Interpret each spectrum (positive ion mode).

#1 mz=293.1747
86.0970 (2088), 91.0547 (1214) = C7H7+, 95.0496 (1009) = C6H7O+, 99.0445 (1125) = C5H7O2+, 105.0702 (3916) = C8H9+, 119.0857 (4946) = C9H11+, 120.0810 (2966), 121.1014 (1056) = C9H13+, 123.0442 (1003) = C7H7O2+, 133.0648 (3154) = C9H9O+, 139.0390 (1044) = C7H7O3+, 145.1012 (1319) = C11H13+, 147.0804 (9999) = C10H11O+, 149.0961 (1117) = C10H13O+, 165.0910 (3838) = C10H13O2+, 173.0961 (1256) = C12H13O+, 175.0753 (5312) = C11H11O2+, 179.1066 (5244) = C11H15O2+, 180.1019 (1442), 191.1065 (1337) = C12H15O2+, 207.1015 (4804) = C12H15O3+, 219.1014 (1110) = C13H15O3+, 223.1326 (1423) = C13H19O3+, 233.1164 (1067) = C14H17O3+, 235.1326 (1091) = C14H19O3+, 265.1430 (1285) = C15H21O4+, 275.1640 (3254) = C17H23O3+, 293.1745 (4023) = precursor
Annotation?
Precursor ion composition C17H25O4+; no structure assigned. Observed at 7.4 min.

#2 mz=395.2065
83.0861 (854) = C6H11+, 107.0859 (684) = C8H11+, 111.0807 (415) = C7H11O+, 149.0598 (710) = C9H9O2+, 149.0960 (423) = C10H13O+, 151.0754 (496) = C9H11O2+, 153.0910 (398), 177.0547 (384), 191.0702 (2683) = C11H11O3+, 193.0860 (391), 219.0658 (518) = C12H11O4+, 219.1007 (768), 233.1169 (729) = C14H17O3+, 243.1378 (419) = C16H19O2+, 245.1172 (864) = C15H17O3+, 257.1534 (495) = C17H21O2+, 259.1328 (998) = C16H19O3+, 261.1123 (763) = C15H17O4+, 261.1485 (1597) = C16H21O3+, 267.1378 (400) = C18H19O2+, 277.1432 (587) = C16H21O4+, 285.1483 (981) = C18H21O3+, 287.1275 (2210), 303.1589 (9125) = C18H23O4+, 305.1378 (554) = C17H21O5+, 345.1695 (9999) = C20H25O5+, 363.1803 (1691) = C20H27O6+, 377.1961 (1507) = C21H29O6+
What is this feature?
Likely formula C21H30O7 ([M+H]+, ion C21H31O7+). (p = 0.91). Observed at 7.6 min.

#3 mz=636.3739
84.0450 (2882) = C4H6NO+, 84.0814 (1687) = C5H10N+, 86.0970 (9951) = C5H12N+, 98.0606 (880) = C5H8NO+, 102.0554 (1669) = C4H8NO2+, 116.0710 (3657) = C5H10NO2+, 120.0810 (9999), 129.1023 (1387), 136.0756 (894) = C8H10NO+, 144.0654 (1085) = C6H10NO3+, 146.1175 (1124) = C7H16NO2+, 169.1336 (4213) = C9H17N2O+, 176.0919 (1451) = C7H14NO4+, 180.1019 (3782) = C10H14NO2+, 183.0763 (918) = C8H11N2O3+, 197.1287 (5741) = C10H17N2O2+, 215.1389 (1195) = C10H19N2O3+, 217.1339 (7020) = C13H17N2O+, 233.1649 (2837) = C14H21N2O+, 245.1288 (7232) = C14H17N2O2+, 261.1600 (1779) = C15H21N2O2+, 293.1862 (1253) = C16H25N2O3+, 344.1971 (3325) = C19H26N3O3+, 358.2124 (3335) = C20H28N3O3+, 429.2861 (1904) = C24H37N4O3+, 457.2804 (1954) = C25H37N4O4+, 537.3076 (1133) = C30H41N4O5+, 619.3678 (976)
What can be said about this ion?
Likely formula C35H49N5O6 ([M+H]+, ion C35H50N5O6+). (p = 0.98). Observed at 7.5 min.

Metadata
Study organism: Lingulodinium
MS platform: Q Exactive
Sample metadata: setting: coastal pier, red tide bloom; method: positive mode; material: seawater dissolved organic matter (PPL extracted)
Dataset: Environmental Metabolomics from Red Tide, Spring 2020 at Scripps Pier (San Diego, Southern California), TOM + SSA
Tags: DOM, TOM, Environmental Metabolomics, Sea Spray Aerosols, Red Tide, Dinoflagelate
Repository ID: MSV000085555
